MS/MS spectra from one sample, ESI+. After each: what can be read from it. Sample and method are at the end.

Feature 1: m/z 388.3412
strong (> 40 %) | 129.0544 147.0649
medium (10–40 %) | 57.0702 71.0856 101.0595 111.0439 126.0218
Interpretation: Ion formula C22H46NO4+; adduct and structure open. Likely class: Fatty Acyls. Confidence 1.00. Observed at 5.1 min. Collision energy 27.5.
Peaks:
  57.0702 = C4H9+
  71.0856 = C5H11+
  101.0595 = C5H9O2+
  111.0439 = C6H7O2+
  129.0544 = C6H9O3+
  147.0649 = C6H11O4+

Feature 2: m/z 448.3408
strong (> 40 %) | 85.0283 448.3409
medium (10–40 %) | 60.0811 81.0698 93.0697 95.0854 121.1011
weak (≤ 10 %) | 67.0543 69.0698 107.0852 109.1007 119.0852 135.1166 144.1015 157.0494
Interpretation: C27H45NO4, seen as [M+H]+: CAR 20:4. Double-bond position and branching are not determined. (acylcarnitine). Observed at 5.1 min. Collision energy 27.5.
Peaks:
  60.0811 = C3H10N+
  67.0543 = C5H7+
  69.0698 = C5H9+
  81.0698 = C6H9+
  85.0283 = C4H5O2+
  93.0697 = C7H9+
  95.0854 = C7H11+
  107.0852 = C8H11+
  109.1007 = C8H13+
  119.0852 = C9H11+
  121.1011 = C9H13+
  135.1166 = C10H15+
  144.1015 = C7H14NO2+
  157.0494 = C7H9O4+
  448.3409 = C27H46NO4+ precursor

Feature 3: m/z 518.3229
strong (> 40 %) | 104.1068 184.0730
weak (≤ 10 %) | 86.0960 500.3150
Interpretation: lysophosphatidylcholine; LPC 18:3; C26H48NO7P; [M+H]+. Double-bond position and branching are not determined. Observed at 5.1 min. Collision energy 27.5.
Peaks:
  86.0960 = C5H12N+
  104.1068 = C5H14NO+

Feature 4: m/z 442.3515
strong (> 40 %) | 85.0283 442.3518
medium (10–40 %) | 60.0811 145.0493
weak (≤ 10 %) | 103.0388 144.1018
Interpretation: [M+H]+ of CAR 18:1;O, C25H47NO5 (rule-based lipid annotation). Observed at 5.1 min. Collision energy 27.5.
Peaks:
  60.0811 = C3H10N+
  85.0283 = C4H5O2+
  103.0388 = C4H7O3+
  144.1018 = C7H14NO2+
  145.0493 = C6H9O4+
  442.3518 = C25H48NO5+ precursor

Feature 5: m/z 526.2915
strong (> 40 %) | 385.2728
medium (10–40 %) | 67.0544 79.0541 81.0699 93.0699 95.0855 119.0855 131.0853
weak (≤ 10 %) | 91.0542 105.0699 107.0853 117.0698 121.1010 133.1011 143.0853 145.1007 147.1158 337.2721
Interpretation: Level 3: LPE 22:6 | C27H44NO7P | [M+H]+. Observed at 5.1 min. Collision energy 27.5.
Peaks:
  67.0544 = C5H7+
  79.0541 = C6H7+
  81.0699 = C6H9+
  91.0542 = C7H7+
  93.0699 = C7H9+
  95.0855 = C7H11+
  105.0699 = C8H9+
  107.0853 = C8H11+
  117.0698 = C9H9+
  119.0855 = C9H11+
  121.1010 = C9H13+
  131.0853 = C10H11+
  133.1011 = C10H13+
  143.0853 = C11H11+
  145.1007 = C11H13+
  147.1158 = C11H15+
  337.2721 = C21H37O3+
  385.2728 = C25H37O3+

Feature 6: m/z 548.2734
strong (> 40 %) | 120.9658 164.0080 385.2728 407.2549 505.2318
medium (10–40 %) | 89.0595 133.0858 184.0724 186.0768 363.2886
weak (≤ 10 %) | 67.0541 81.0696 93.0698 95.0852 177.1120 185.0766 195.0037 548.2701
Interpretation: Ion formula C27H44NNaO7P+; adduct and structure open. Likely class: Glycerophospholipids. Confidence 0.99. Observed at 5.2 min. Collision energy 27.5.
Peaks:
  67.0541 = C5H7+
  81.0696 = C6H9+
  93.0698 = C7H9+
  95.0852 = C7H11+
  164.0080 = C2H8NNaO4P+
  363.2886 = C23H39O3+
  385.2728 = C25H37O3+
  407.2549 = C25H36NaO3+
  505.2318 = C25H39NaO7P+
  548.2701 = C27H44NNaO7P+ precursor

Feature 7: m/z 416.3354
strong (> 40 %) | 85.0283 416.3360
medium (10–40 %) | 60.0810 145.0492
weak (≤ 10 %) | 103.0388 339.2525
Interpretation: Fragments are those of a acylcarnitine. Mass fits CAR 16:0;O, C23H45NO5, as [M+H]+. The places of the oxygens and of any double bond are not determined. Observed at 5.2 min. Collision energy 27.5.
Peaks:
  60.0810 = C3H10N+
  85.0283 = C4H5O2+
  103.0388 = C4H7O3+
  145.0492 = C6H9O4+
  339.2525 = C20H35O4+
  416.3360 = C23H46NO5+ precursor

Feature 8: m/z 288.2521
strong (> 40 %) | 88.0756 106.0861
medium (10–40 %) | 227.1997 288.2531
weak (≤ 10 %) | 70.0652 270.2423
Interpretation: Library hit: Lauryl diethanolamide; C16H33NO3; [M+H]+; CCCCCCCCCCCC(=O)N(CCO)CCO. Branching and double-bond position are not determined by this spectrum. Class: Fatty Acyls. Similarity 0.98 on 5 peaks. Observed at 5.2 min. Collision energy 27.5.
Peaks:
  70.0652 = C4H8N+
  88.0756 = C4H10NO+
  106.0861 = C4H12NO2+
  227.1997 = C14H27O2+
  270.2423 = C16H32NO2+
  288.2531 = C16H34NO3+ precursor

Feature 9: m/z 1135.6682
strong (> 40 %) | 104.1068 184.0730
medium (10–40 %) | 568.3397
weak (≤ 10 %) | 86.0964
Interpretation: Ion formula C60H101N2O14P2+; adduct and structure open. Confidence 0.91. Observed at 5.2 min. Collision energy 27.5.
Peaks:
  86.0964 = C5H12N+
  104.1068 = C5H14NO+

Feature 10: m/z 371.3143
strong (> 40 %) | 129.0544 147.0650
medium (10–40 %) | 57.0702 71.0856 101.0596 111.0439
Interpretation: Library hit: Di(2-ethylhexyl) adipate; C22H42O4; [M+H]+; CCCCC(CC)COC(=O)CCCCC(=O)OCC(CC)CCCC. Class: Lipids and lipid-like molecules > Fatty Acyls. Observed at 5.2 min. Collision energy 27.5.
Peaks:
  57.0702 = C4H9+ (*CCCC)
  71.0856 = C5H11+
  101.0596 = C5H9O2+
  111.0439 = C6H7O2+
  129.0544 = C6H9O3+
  147.0650 = C6H11O4+

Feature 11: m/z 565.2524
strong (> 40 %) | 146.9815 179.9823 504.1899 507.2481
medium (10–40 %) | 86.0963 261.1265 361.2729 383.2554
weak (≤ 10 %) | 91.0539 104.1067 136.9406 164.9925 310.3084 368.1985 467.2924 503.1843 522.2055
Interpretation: Unknown. Observed at 5.2 min. Collision energy 27.5.

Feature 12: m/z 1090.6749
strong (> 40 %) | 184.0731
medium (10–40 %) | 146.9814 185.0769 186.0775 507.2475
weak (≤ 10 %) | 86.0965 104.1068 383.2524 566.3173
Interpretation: No annotation. Observed at 5.2 min. Collision energy 27.5.

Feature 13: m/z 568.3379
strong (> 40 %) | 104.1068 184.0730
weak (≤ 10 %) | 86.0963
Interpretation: lysophosphatidylcholine; LPC 22:6; C30H50NO7P; [M+H]+. Observed at 5.2 min. Collision energy 27.5.
Peaks:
  86.0963 = C5H12N+
  104.1068 = C5H14NO+

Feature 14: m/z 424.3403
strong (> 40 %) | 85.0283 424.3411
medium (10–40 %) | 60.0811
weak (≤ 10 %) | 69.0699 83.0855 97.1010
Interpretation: Ion formula C25H46NO4+; adduct and structure open. Likely class: Fatty Acyls. Confidence 1.00. Observed at 5.3 min. Collision energy 27.5.
Peaks:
  60.0811 = C3H10N+
  69.0699 = C5H9+
  83.0855 = C6H11+
  85.0283 = C4H5O2+
  97.1010 = C7H13+
  424.3411 = C25H46NO4+ precursor

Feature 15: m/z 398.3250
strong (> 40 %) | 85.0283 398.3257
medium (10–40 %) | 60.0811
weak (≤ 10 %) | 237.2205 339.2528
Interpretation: [M+H]+ of CAR 16:1, C23H43NO4 (rule-based lipid annotation). Observed at 5.3 min. Collision energy 27.5.
Peaks:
  60.0811 = C3H10N+
  85.0283 = C4H5O2+
  237.2205 = C16H29O+
  339.2528 = C20H35O4+
  398.3257 = C23H44NO4+ precursor

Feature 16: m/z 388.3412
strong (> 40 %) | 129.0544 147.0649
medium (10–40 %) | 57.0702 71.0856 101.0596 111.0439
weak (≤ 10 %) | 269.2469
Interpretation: Ion formula C22H46NO4+; adduct and structure open. Likely class: Fatty Acyls. Confidence 1.00. Observed at 5.3 min. Collision energy 27.5.
Peaks:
  57.0702 = C4H9+
  71.0856 = C5H11+
  101.0596 = C5H9O2+
  111.0439 = C6H7O2+
  129.0544 = C6H9O3+
  147.0649 = C6H11O4+
  269.2469 = C17H33O2+

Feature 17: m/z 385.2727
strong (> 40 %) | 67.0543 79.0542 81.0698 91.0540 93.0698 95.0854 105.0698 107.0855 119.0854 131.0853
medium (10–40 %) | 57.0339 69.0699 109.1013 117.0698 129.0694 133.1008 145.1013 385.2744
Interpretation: Ion formula C25H37O3+; adduct and structure open. Confidence 0.99. Observed at 5.4 min. Collision energy 27.5.
Peaks:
  57.0339 = C3H5O+
  67.0543 = C5H7+
  69.0699 = C5H9+
  79.0542 = C6H7+
  81.0698 = C6H9+
  91.0540 = C7H7+
  93.0698 = C7H9+
  95.0854 = C7H11+
  105.0698 = C8H9+
  107.0855 = C8H11+
  109.1013 = C8H13+
  117.0698 = C9H9+
  119.0854 = C9H11+
  129.0694 = C10H9+
  131.0853 = C10H11+
  133.1008 = C10H13+
  145.1013 = C11H13+
  385.2744 = C25H37O3+ precursor

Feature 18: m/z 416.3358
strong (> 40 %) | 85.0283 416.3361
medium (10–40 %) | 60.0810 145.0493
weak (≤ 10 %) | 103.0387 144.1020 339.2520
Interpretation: acylcarnitine; CAR 16:0;O; C23H45NO5; [M+H]+. The places of the oxygens and of any double bond are not determined. Observed at 5.4 min. Collision energy 27.5.
Peaks:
  60.0810 = C3H10N+
  85.0283 = C4H5O2+
  103.0387 = C4H7O3+
  144.1020 = C7H14NO2+
  145.0493 = C6H9O4+
  339.2520 = C20H35O4+
  416.3361 = C23H46NO5+ precursor

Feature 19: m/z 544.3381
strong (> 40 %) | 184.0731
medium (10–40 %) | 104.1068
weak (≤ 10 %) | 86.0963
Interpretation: [M+H]+ of LPC 20:4, C28H50NO7P (rule-based lipid annotation). The chain is known only by its carbons and double bonds. Observed at 5.4 min. Collision energy 27.5.
Peaks:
  86.0963 = C5H12N+
  104.1068 = C5H14NO+

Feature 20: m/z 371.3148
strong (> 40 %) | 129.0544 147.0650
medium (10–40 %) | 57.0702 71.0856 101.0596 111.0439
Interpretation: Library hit: Di(2-ethylhexyl) adipate; C22H42O4; [M+H]+; CCCCC(CC)COC(=O)CCCCC(=O)OCC(CC)CCCC. (Fatty Acyls). Observed at 5.4 min. Collision energy 27.5.
Peaks:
  57.0702 = C4H9+ (*CCCC)
  71.0856 = C5H11+
  101.0596 = C5H9O2+
  111.0439 = C6H7O2+
  129.0544 = C6H9O3+
  147.0650 = C6H11O4+

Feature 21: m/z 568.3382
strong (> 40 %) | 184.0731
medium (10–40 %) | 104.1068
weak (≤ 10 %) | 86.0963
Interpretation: lysophosphatidylcholine; LPC 22:6; C30H50NO7P; [M+H]+. Observed at 5.4 min. Collision energy 27.5.
Peaks:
  86.0963 = C5H12N+
  104.1068 = C5H14NO+

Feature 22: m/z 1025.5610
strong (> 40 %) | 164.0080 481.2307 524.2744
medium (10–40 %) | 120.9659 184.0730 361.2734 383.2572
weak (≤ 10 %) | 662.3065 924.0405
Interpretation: No confident match or formula. Observed at 5.4 min. Collision energy 27.5.

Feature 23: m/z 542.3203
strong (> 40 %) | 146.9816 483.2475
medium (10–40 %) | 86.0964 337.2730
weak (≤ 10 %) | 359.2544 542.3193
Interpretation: Ion formula C26H50NNaO7P+; adduct and structure open. Likely class: Glycerophospholipids. Confidence 0.98. Observed at 5.5 min. Collision energy 27.5.
Peaks:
  86.0964 = C5H12N+
  146.9816 = C2H5NaO4P+
  337.2730 = C21H37O3+
  359.2544 = C21H36NaO3+
  483.2475 = C23H41NaO7P+
  542.3193 = C26H50NNaO7P+ precursor

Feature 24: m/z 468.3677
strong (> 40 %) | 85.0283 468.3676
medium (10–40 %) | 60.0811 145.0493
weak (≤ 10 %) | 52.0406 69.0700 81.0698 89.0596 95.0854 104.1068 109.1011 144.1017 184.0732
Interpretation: [M+H]+ of CAR 20:2;O, C27H49NO5 (rule-based lipid annotation). Observed at 5.5 min. Collision energy 27.5.
Peaks:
  60.0811 = C3H10N+
  69.0700 = C5H9+
  81.0698 = C6H9+
  85.0283 = C4H5O2+
  95.0854 = C7H11+
  104.1068 = C5H14NO+
  109.1011 = C8H13+
  144.1017 = C7H14NO2+
  145.0493 = C6H9O4+
  468.3676 = C27H50NO5+ precursor

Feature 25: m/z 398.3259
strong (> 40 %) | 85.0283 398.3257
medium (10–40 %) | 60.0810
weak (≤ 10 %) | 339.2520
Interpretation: acylcarnitine; CAR 16:1; C23H43NO4; [M+H]+. Observed at 5.5 min. Collision energy 27.5.
Peaks:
  60.0810 = C3H10N+
  85.0283 = C4H5O2+
  339.2520 = C20H35O4+
  398.3257 = C23H44NO4+ precursor

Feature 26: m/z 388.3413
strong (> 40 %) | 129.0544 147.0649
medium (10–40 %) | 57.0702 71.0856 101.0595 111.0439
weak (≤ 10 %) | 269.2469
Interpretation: Ion formula C22H46NO4+; adduct and structure open. Likely class: Fatty Acyls. Confidence 1.00. Observed at 5.5 min. Collision energy 27.5.
Peaks:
  57.0702 = C4H9+
  71.0856 = C5H11+
  101.0595 = C5H9O2+
  111.0439 = C6H7O2+
  129.0544 = C6H9O3+
  147.0649 = C6H11O4+
  269.2469 = C17H33O2+

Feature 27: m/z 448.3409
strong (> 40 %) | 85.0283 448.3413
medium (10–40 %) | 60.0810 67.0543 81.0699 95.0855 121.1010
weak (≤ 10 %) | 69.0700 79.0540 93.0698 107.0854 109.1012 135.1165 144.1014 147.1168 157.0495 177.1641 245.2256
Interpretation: Lipid CAR 20:4 (C27H45NO4, [M+H]+), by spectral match. Double-bond position and branching are not determined. Belongs to acylcarnitine. Observed at 5.5 min. Collision energy 27.5.
Peaks:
  60.0810 = C3H10N+
  67.0543 = C5H7+
  69.0700 = C5H9+
  79.0540 = C6H7+
  81.0699 = C6H9+
  85.0283 = C4H5O2+
  93.0698 = C7H9+
  95.0855 = C7H11+
  107.0854 = C8H11+
  109.1012 = C8H13+
  121.1010 = C9H13+
  135.1165 = C10H15+
  144.1014 = C7H14NO2+
  147.1168 = C11H15+
  157.0495 = C7H9O4+
  177.1641 = C13H21+
  245.2256 = C18H29+
  448.3413 = C27H46NO4+ precursor

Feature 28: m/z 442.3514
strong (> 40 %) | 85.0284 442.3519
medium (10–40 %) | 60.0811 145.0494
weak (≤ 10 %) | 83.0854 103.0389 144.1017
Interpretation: Fragments are those of a acylcarnitine. Mass fits CAR 18:1;O, C25H47NO5, as [M+H]+. Only the carbons, unsaturation and extra oxygens of the chain are known. Observed at 5.5 min. Collision energy 27.5.
Peaks:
  60.0811 = C3H10N+
  83.0854 = C6H11+
  85.0284 = C4H5O2+
  103.0389 = C4H7O3+
  144.1017 = C7H14NO2+
  145.0494 = C6H9O4+
  442.3519 = C25H48NO5+ precursor

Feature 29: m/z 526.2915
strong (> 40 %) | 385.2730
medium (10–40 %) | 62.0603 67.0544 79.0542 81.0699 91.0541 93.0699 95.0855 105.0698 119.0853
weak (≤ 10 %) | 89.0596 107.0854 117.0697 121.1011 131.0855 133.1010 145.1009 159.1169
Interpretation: lysophosphatidylethanolamine; LPE 22:6; C27H44NO7P; [M+H]+. Double-bond position and branching are not determined. Observed at 5.5 min. Collision energy 27.5.
Peaks:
  62.0603 = C2H8NO+
  67.0544 = C5H7+
  79.0542 = C6H7+
  81.0699 = C6H9+
  91.0541 = C7H7+
  93.0699 = C7H9+
  95.0855 = C7H11+
  105.0698 = C8H9+
  107.0854 = C8H11+
  117.0697 = C9H9+
  119.0853 = C9H11+
  121.1011 = C9H13+
  131.0855 = C10H11+
  133.1010 = C10H13+
  145.1009 = C11H13+
  159.1169 = C12H15+
  385.2730 = C25H37O3+

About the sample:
Mass spectrometer: Thermo Q Exactive Orbitrap
Study design: Heart lipidomics of wild type and CHCHD10 S55L heterozygous knock-in mice fed a control or high fat diet from in utero until 75 days. The study tests how high fat diet alters the heart lipid profile in mutant versus wild type mice.
Method: positive mode
Run type: pooled QC
Sample metadata: treatment: High Fat Diet; chromatography: Reversed phase; Imtakt Cadenza CD-C18 (150 x 2.1mm, 3um); genotype: CHCHD10 S55L Het
Project: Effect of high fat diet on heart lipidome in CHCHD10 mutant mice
